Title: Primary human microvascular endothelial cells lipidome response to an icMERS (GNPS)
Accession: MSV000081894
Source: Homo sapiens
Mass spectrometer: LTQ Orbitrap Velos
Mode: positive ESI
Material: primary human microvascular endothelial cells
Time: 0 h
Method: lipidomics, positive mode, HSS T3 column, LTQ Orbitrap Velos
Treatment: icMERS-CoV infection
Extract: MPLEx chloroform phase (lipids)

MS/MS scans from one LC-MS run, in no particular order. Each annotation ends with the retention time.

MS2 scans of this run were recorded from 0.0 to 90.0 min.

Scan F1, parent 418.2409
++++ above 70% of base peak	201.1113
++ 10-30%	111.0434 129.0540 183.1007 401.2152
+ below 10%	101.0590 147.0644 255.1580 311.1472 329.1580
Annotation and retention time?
Formula C20H32O8, ion [M+NH4]+. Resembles (AA-BD)2 cylic (C1CCCC(=O)OCCCCOC(=O)CCCCC(=O)OCCCCOC1=O) but not peak for peak; possibly an isomer. tR 5.7 min.
Annotated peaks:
401.2152: C20H33O8+ loss of NH3
255.1580: C14H23O4+ loss of C6H13NO4
201.1113: C10H17O4+
183.1007: C10H15O3+
147.0644: C6H11O4+
129.0540: C6H9O3+
111.0434: C6H7O2+
101.0590: C5H9O2+

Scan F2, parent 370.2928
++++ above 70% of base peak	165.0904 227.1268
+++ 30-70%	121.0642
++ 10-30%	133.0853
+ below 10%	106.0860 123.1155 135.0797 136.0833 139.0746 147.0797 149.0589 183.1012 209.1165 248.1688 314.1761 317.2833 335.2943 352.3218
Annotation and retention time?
C21H36O4, [M+NH4]+: MG 18:3 or an isomer (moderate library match). The chain is known only by its carbons and double bonds. tR 18.1 min.
Annotated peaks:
227.1268: C12H19O4+ loss of C9H21N
183.1012: C10H15O3+ loss of C11H25NO
165.0904: C10H13O2+
147.0797: C10H11O+
139.0746: C8H11O2+
121.0642: C8H9O+

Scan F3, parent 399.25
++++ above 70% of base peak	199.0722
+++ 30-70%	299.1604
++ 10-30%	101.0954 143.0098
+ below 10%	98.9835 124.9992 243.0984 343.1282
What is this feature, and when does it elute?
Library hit: Tri(butoxyethyl)phosphate; C18H39O7P; [M+H]+; CCCCOCCOP(=O)(OCCOCCCC)OCCOCCCC. Isomers are not excluded. tR 9.5 min.
Annotated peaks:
299.1604: C12H28O6P+ from *OP(=O)(OCCOCCCC)OCCOCCCC
243.0984: C8H20O6P+ loss of C10H20O
199.0722: C6H16O5P+
143.0098: C2H8O5P+
124.9992: C2H6O4P+
101.0954: C6H13O+ from *CCOCCCC
98.9835: H4O4P+

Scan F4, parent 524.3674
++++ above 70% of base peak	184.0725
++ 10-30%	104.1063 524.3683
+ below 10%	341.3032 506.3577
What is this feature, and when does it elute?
[M+H]+ of LPC 18:0, C26H54NO7P (rule-based lipid annotation). Branching and the place of the chain on the backbone are not determined. tR 21.3 min.
Annotated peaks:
524.3683: precursor
506.3577: C26H53NO6P+ loss of H2O
184.0725: C5H15NO4P+
104.1063: C5H14NO+

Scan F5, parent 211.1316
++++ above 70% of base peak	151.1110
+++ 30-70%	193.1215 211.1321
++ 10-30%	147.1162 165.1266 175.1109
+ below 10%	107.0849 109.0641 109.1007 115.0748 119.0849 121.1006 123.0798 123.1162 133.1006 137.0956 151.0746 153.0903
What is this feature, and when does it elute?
Formula C12H18O3, ion [M+H]+. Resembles Jasmonic acid (CCC=CCC1C(=O)CCC1CC(=O)O) but not peak for peak; possibly an isomer. tR 3.3 min.
Annotated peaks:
211.1321: precursor
193.1215: C12H17O2+ loss of H2O
175.1109: C12H15O+ loss of 2 H2O
165.1266: C11H17O+ loss of CH2O2
151.1110: C10H15O+ loss of C2H4O2
151.0746: C9H11O2+ loss of C3H8O
147.1162: C11H15+ loss of CH2O2 + H2O
133.1006: C10H13+ loss of C2H6O3
123.1162: C9H15+ loss of C3H4O3
121.1006: C9H13+ loss of C3H6O3
119.0849: C9H11+ loss of C3H8O3
109.1007: C8H13+ loss of C4H6O3
109.0641: C7H9O+ loss of C5H10O2
107.0849: C8H11+ loss of C4H8O3

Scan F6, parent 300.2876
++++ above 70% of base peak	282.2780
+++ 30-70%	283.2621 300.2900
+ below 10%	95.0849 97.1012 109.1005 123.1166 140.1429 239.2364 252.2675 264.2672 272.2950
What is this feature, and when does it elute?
C18H37NO2, [M+H]+: SPB 18:1;O2 or an isomer (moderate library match). tR 20.5 min.
Annotated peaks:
300.2900: precursor
282.2780: C18H36NO+ loss of H2O
264.2672: C18H34N+ loss of 2 H2O
252.2675: C17H34N+ loss of CH4O2
123.1166: C9H15+ loss of C9H23NO2
109.1005: C8H13+ loss of C10H25NO2
97.1012: C7H13+
95.0849: C7H11+

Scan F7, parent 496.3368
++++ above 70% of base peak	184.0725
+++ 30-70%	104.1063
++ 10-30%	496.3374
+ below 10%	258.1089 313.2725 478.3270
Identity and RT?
lysophosphatidylcholine; LPC 16:0; C24H50NO7P; [M+H]+. tR 16.4 min.
Annotated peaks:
496.3374: precursor
478.3270: C24H49NO6P+ loss of H2O
184.0725: C5H15NO4P+
104.1063: C5H14NO+

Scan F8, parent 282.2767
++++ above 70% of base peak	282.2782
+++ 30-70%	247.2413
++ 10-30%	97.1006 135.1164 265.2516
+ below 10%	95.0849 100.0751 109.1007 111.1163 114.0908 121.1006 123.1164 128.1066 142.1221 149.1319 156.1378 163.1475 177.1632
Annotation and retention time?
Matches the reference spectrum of FA 18:1 amide: C18H35NO, ion [M+H]+. Double-bond position and branching are not determined. tR 23.9 min.
Annotated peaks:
282.2782: precursor
265.2516: C18H33O+ loss of NH3
247.2413: C18H31+ loss of H2O + NH3
156.1378: C9H18NO+ loss of C9H18
149.1319: C11H17+ loss of C7H19NO
142.1221: C8H16NO+ loss of C10H20
135.1164: C10H15+ loss of C8H21NO
128.1066: C7H14NO+ loss of C11H22
123.1164: C9H15+ loss of C9H21NO
121.1006: C9H13+ loss of C9H23NO
114.0908: C6H12NO+ loss of C12H24
111.1163: C8H15+ loss of C10H21NO
109.1007: C8H13+ loss of C10H23NO
100.0751: C5H10NO+ loss of C13H26
97.1006: C7H13+ loss of C11H23NO
95.0849: C7H11+ loss of C11H25NO

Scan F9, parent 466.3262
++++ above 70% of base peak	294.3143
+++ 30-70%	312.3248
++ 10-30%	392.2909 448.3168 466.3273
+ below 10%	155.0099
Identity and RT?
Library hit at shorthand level: LPE O-18:1 | C23H48NO6P | [M+H]+. Double-bond position and branching are not determined. tR 26.9 min.
Annotated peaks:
466.3273: precursor
392.2909: C20H43NO4P+ loss of C3H6O2
312.3248: C20H42NO+ loss of C3H7O5P
294.3143: C20H40N+ loss of C3H9O6P
155.0099: C3H8O5P+

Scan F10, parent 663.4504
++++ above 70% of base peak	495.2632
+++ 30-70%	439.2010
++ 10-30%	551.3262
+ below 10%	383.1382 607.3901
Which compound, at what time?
C42H63O4P, seen as [M+H]+. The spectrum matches Tris(2,4-di-tert-butylphenyl)phosphate, CC(C)(C)c1ccc(OP(=O)(Oc2ccc(C(C)(C)C)cc2C(C)(C)C)Oc2ccc(C(C)(C)C)cc2C(C)(C)C)c(C(C)(C)C)c1 (MSI level 2). Isomers are not excluded. tR 0.3 min.
Annotated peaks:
607.3901: C38H56O4P+ loss of C4H8
551.3262: C34H48O4P+ loss of C8H16
495.2632: C30H40O4P+ loss of C12H24
439.2010: C26H32O4P+
383.1382: C22H24O4P+

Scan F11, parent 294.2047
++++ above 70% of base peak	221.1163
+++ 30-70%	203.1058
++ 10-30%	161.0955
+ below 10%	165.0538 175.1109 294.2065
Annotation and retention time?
[M+NH4]+ of cyclandelate (C17H24O3); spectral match. C1(OC(=O)C(O)c2ccccc2)CC(C)CC(C)(C)C1. tR 11.3 min.
Annotated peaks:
294.2065: precursor
221.1163: C13H17O3+ loss of C4H11N
175.1109: C12H15O+ loss of C5H13NO2
165.0538: C9H9O3+ loss of C8H19N
161.0955: C11H13O+ loss of C6H15NO2

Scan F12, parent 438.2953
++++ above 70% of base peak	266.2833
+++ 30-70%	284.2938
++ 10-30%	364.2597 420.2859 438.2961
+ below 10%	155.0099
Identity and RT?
LPE O-16:1, C21H44NO6P, [M+H]+ (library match). tR 22.1 min.
Annotated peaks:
438.2961: precursor
420.2859: C21H43NO5P+ loss of H2O
364.2597: C18H39NO4P+ loss of C3H6O2
284.2938: C18H38NO+ loss of C3H7O5P
266.2833: C18H36N+ loss of C3H9O6P
155.0099: C3H8O5P+

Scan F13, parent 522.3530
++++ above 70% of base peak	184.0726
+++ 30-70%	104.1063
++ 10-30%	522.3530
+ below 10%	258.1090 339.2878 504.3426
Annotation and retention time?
[M+H]+ of LPC 18:1, C26H52NO7P (rule-based lipid annotation). tR 17.7 min.
Annotated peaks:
522.3530: precursor
504.3426: C26H51NO6P+ loss of H2O
184.0726: C5H15NO4P+
104.1063: C5H14NO+

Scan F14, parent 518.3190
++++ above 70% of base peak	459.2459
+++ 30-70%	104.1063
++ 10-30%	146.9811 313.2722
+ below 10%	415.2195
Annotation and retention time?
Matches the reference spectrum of LPC 16:0: C24H50NO7P, ion [M+Na]+. tR 19.1 min.
Annotated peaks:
459.2459: C21H41NaO7P+ loss of C3H9N
415.2195: C19H37NaO6P+ loss of C5H13NO
313.2722: C19H37O3+
146.9811: C2H5NaO4P+
104.1063: C5H14NO+
